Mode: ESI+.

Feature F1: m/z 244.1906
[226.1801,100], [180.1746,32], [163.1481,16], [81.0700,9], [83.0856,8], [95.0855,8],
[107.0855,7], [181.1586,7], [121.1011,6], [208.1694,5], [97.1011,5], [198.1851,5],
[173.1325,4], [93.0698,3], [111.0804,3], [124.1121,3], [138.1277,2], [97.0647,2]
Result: Fragments: 226.1801 C13H24NO2+, 180.1746 C12H22N+, 163.1481 C12H19+. Ion C13H26NO3+, likely [M+H]+ of C13H25NO3; structure open. Class: Fatty Acyls. (p = 0.99). Elutes at 7.5 min.
Chance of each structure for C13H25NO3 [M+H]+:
13-amino-13-oxotridecanoic acid, NC(=O)CCCCCCCCCCCC(=O)O (in silico) 21%
something else 79%

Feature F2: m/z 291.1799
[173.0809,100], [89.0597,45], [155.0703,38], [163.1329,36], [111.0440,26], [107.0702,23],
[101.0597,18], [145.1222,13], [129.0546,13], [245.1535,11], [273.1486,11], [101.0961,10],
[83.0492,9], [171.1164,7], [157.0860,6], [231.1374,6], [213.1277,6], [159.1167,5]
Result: Assigned ions: 173.0809 C8H13O4+, 163.1329 C8H19O3+, 155.0703 C8H11O3+, 111.0440 C6H7O2+, 107.0702 C4H11O3+, 89.0597 C4H9O2+. Ion C14H27O6+, likely [M+H]+ of C14H26O6; structure open. (p = 0.94). Elutes at 7.5 min.
Chance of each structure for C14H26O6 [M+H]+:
6-[2-(2-butoxyethoxy)ethoxy]-6-oxohexanoic acid, CCCCOCCOCCOC(=O)CCCCC(=O)O 46%
something else 54%

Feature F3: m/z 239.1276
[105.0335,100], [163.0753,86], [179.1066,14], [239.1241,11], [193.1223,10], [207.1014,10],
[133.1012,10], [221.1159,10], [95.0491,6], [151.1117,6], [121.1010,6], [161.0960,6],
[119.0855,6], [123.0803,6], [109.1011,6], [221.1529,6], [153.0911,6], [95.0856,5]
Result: Fragments: 163.0753 C10H11O2+, 105.0335 C7H5O+. Ion C13H19O4+, likely [M+H]+ of C13H18O4; structure open. Class: Benzene and substituted derivatives. (p = 0.95). Elutes at 7.5 min.

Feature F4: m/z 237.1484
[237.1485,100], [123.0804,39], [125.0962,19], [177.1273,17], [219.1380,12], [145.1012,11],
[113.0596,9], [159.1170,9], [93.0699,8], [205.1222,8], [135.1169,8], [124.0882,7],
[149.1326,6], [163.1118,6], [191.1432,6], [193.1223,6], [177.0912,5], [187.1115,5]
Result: Fragment formulas: 177.1273 C12H17O+, 125.0962 C8H13O+, 123.0804 C8H11O+. Ion C14H21O3+, likely [M+H]+ of C14H20O3; structure open. (p = 0.98). Elutes at 7.6 min.

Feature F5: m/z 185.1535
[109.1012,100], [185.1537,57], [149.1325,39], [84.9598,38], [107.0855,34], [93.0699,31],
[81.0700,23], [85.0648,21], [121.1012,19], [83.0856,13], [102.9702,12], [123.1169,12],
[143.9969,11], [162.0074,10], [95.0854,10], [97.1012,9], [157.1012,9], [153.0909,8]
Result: Ion C11H21O2+, likely [M+H]+ of C11H20O2; structure open. (p = 0.90). Elutes at 7.6 min.

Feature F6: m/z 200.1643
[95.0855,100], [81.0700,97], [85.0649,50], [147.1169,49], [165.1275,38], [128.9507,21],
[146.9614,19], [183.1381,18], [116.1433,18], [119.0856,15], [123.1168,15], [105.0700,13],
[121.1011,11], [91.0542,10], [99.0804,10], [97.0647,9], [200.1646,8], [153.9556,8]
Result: Composition C11H22NO2+; not identified further. (p = 0.96). Elutes at 7.8 min.

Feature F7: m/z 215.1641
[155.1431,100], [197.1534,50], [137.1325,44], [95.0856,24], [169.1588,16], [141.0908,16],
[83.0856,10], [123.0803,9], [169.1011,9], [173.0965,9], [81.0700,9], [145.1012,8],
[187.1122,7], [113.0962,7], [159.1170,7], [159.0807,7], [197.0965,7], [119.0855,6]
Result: Peaks explained: 197.1534 C12H21O2+, 155.1431 C10H19O+. Ion C12H23O3+, likely [M+H]+ of C12H22O3; structure open. (p = 0.94). Elutes at 7.9 min.

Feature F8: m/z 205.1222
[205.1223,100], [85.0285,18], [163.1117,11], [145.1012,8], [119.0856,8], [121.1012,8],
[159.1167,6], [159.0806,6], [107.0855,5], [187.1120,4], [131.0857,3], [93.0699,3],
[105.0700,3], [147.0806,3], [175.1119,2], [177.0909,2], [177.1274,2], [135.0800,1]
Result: Assigned ions: 163.1117 C11H15O+, 145.1012 C11H13+, 85.0285 C4H5O2+. Composition C13H17O2+; not identified further. (p = 1.00). Elutes at 7.9 min.

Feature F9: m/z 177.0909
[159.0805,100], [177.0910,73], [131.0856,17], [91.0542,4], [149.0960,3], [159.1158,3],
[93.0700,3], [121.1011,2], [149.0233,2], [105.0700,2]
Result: Main product ions: 159.0805 C11H11O+, 131.0856 C10H11+. Ion C11H13O2+, likely [M+H]+ of C11H12O2; structure open. (p = 0.77). Elutes at 7.9 min.

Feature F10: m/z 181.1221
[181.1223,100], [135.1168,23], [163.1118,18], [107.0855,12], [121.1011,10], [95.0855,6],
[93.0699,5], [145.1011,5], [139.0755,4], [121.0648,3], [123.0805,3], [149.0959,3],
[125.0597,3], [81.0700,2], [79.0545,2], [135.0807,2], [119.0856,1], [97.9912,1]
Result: Fragments: 163.1118 C11H15O+, 135.1168 C10H15+, 107.0855 C8H11+. Putatively Dihydroactinidiolide (C11H16O2, [M+H]+): C1CC(C)(C)C2=CC(=O)OC2(C)C1 Isomers are not excluded. Elutes at 7.9 min.

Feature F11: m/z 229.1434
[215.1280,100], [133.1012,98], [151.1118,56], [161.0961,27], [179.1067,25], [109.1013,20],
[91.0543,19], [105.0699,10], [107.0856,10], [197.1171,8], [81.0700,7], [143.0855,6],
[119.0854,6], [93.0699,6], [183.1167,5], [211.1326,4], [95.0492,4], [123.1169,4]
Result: Assigned ions: 215.1280 C11H19O4+, 133.1012 C10H13+. Ion C12H21O4+, likely [M+H]+ of C12H20O4; structure open. (p = 0.99). Elutes at 8.0 min.

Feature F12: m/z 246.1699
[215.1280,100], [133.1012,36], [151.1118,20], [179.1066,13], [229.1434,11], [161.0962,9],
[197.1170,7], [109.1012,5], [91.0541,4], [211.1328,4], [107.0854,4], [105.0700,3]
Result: Fragment formulas: 215.1280 C11H19O4+, 179.1066 C11H15O2+, 151.1118 C10H15O+, 133.1012 C10H13+. Composition C12H24NO4+; not identified further. (p = 1.00). Elutes at 8.0 min.

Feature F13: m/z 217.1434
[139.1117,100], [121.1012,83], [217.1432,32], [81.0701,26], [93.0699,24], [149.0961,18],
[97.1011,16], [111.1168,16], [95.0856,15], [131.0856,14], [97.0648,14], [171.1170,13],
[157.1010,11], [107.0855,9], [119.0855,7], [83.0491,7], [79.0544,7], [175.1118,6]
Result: [M+H]+ of C11H20O4. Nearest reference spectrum 10-Methoxy-10-oxodecanoic acid, COC(=O)CCCCCCCCC(=O)O; the fit is partial, so an isomer is as likely. Elutes at 8.1 min.

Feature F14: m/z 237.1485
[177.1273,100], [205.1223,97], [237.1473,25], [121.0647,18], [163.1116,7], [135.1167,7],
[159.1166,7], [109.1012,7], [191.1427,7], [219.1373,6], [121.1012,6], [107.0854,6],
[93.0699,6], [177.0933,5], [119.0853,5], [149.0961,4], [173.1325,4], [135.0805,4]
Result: Fragment formulas: 205.1223 C13H17O2+, 177.1273 C12H17O+, 163.1116 C11H15O+, 121.0647 C8H9O+. Ion C14H21O3+, likely [M+H]+ of C14H20O3; structure open. (p = 0.92). Elutes at 8.2 min.

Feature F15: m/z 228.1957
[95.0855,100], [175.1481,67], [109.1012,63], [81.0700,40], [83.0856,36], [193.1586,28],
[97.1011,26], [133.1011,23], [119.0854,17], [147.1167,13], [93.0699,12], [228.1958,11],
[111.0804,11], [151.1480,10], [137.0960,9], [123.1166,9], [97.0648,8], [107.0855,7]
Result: Composition C13H26NO2+; not identified further. Class: Fatty Acyls. (p = 1.00). Elutes at 8.2 min.

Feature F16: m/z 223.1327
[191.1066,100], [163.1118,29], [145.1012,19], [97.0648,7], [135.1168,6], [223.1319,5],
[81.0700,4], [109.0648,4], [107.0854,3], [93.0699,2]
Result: Assigned ions: 191.1066 C12H15O2+, 163.1118 C11H15O+, 145.1012 C11H13+, 97.0648 C6H9O+. Composition C13H19O3+; not identified further. (p = 1.00). Elutes at 8.2 min.

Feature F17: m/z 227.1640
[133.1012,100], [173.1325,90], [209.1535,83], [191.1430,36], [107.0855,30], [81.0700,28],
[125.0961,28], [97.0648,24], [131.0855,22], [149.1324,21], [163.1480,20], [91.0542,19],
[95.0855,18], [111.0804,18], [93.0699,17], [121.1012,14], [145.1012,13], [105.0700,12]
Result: Composition C13H23O3+; not identified further. (p = 1.00). Elutes at 8.2 min.

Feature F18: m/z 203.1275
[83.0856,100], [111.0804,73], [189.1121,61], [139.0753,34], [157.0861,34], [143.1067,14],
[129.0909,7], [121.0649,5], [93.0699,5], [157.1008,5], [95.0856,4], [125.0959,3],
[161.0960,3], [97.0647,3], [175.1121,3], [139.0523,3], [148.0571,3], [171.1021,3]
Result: Ion C10H19O4+, likely [M+H]+ of C10H18O4; structure open. Class: Fatty Acyls. (p = 0.99). Elutes at 8.2 min.
Chance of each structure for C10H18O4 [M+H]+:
8-ethoxy-8-oxooctanoic acid, CCOC(=O)CCCCCCC(=O)O 18%
Dimethyl suberate, COC(=O)CCCCCCC(=O)OC 13%
Sebacic acid, O=C(O)CCCCCCCCC(=O)O 9%
COC(=O)CCCCCCCC(=O)O 8%
something else 52%

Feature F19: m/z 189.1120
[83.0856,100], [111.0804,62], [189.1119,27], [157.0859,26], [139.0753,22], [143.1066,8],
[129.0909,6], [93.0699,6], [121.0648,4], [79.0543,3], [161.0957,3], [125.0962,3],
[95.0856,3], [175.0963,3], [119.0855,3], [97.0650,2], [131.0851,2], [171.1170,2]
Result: Fragment formulas: 111.0804 C7H11O+, 83.0856 C6H11+. Composition C9H17O4+; not identified further. (p = 1.00). Elutes at 8.2 min.

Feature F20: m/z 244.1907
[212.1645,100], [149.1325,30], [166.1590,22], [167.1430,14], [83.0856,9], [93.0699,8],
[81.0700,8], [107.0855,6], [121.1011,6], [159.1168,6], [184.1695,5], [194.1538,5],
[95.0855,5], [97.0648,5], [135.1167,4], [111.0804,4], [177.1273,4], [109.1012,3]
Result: Peaks explained: 212.1645 C12H22NO2+, 166.1590 C11H20N+, 149.1325 C11H17+. Ion C13H26NO3+, likely [M+H]+ of C13H25NO3; structure open. Class: Fatty Acyls. (p = 1.00). Elutes at 8.4 min.

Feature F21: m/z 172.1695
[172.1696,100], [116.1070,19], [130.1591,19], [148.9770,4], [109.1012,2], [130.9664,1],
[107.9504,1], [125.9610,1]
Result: Assigned ions: 130.1591 C8H20N+, 116.1070 C6H14NO+, 109.1012 C8H13+. Ion C10H22NO+, likely [M+H]+ of C10H21NO; structure open. (p = 0.98). Elutes at 8.4 min.
Chance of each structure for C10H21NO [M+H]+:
N,N-Dibutylacetamide, CCCCN(CCCC)C(C)=O 17%
something else 83%

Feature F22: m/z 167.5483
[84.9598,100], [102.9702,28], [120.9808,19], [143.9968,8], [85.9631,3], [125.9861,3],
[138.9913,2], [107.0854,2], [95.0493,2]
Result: Not annotated. Elutes at 8.4 min.

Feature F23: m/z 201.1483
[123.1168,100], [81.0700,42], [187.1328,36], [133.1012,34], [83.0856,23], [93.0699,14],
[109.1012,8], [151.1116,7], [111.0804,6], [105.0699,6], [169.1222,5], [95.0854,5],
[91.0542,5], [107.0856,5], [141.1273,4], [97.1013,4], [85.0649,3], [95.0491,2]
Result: Main product ions: 123.1168 C9H15+, 81.0700 C6H9+. Composition C11H21O3+; not identified further. (p = 1.00). Elutes at 8.5 min.

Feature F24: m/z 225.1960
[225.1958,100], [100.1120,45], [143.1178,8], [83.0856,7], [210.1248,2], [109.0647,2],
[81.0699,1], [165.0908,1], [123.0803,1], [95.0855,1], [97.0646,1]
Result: Main product ions: 143.1178 C7H15N2O+, 100.1120 C6H14N+. C13H24N2O, seen as [M+H]+; assigned to Dicyclohexylurea, O=C(NC1CCCCC1)NC1CCCCC1. (p = 0.97). Elutes at 8.5 min.
Chance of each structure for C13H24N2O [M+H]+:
Dicyclohexylurea, O=C(NC1CCCCC1)NC1CCCCC1 97%
something else 3%

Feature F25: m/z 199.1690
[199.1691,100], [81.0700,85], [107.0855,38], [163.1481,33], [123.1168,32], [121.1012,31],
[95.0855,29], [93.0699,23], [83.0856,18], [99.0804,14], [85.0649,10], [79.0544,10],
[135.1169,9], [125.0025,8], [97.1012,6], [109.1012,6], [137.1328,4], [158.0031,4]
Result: Peaks explained: 163.1481 C12H19+, 123.1168 C9H15+, 121.1012 C9H13+, 107.0855 C8H11+, 95.0855 C7H11+, 81.0700 C6H9+. Composition C12H23O2+; not identified further. (p = 1.00). Elutes at 8.7 min.

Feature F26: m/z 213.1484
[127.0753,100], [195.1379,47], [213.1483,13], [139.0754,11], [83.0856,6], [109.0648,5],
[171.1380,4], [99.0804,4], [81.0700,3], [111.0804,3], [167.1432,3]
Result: Composition C12H21O3+; not identified further. (p = 1.00). Elutes at 8.7 min.

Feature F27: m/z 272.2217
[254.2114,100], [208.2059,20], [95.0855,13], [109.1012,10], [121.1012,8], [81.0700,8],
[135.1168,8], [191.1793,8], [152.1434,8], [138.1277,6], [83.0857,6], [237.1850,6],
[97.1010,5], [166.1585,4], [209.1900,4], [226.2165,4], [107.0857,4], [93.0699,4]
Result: Ion C15H30NO3+, likely [M+H]+ of C15H29NO3; structure open. (p = 0.98). Elutes at 8.9 min.
Chance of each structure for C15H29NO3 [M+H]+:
15-amino-15-oxopentadecanoic acid, NC(=O)CCCCCCCCCCCCCC(=O)O (in silico) 16%
something else 84%

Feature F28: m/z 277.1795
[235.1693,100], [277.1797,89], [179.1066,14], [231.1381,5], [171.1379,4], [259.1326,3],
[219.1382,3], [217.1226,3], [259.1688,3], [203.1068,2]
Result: Main product ions: 235.1693 C15H23O2+, 231.1381 C15H19O2+, 179.1066 C11H15O2+, 171.1379 C10H19O2+. Composition C17H25O3+; not identified further. (p = 0.99). Elutes at 9.1 min.

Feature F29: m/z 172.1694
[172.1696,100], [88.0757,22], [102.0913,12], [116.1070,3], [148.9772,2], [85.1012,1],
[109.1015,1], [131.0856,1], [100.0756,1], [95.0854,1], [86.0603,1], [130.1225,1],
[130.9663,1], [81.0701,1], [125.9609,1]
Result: Ion C10H22NO+, likely [M+H]+ of C10H21NO; structure open. (p = 0.98). Elutes at 9.1 min.
Chance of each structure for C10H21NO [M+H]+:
Decanamide, CCCCCCCCCC(N)=O 12%
N,N-Dimethyloctanamide, CCCCCCCC(=O)N(C)C 7%
something else 81%

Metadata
Instrument: Q Exactive
Preparation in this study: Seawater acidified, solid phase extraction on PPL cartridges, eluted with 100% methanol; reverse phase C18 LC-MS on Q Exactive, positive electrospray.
Run type: pooled QC
Method: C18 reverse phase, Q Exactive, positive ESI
Project: Lab ETNP 2017 and 2018
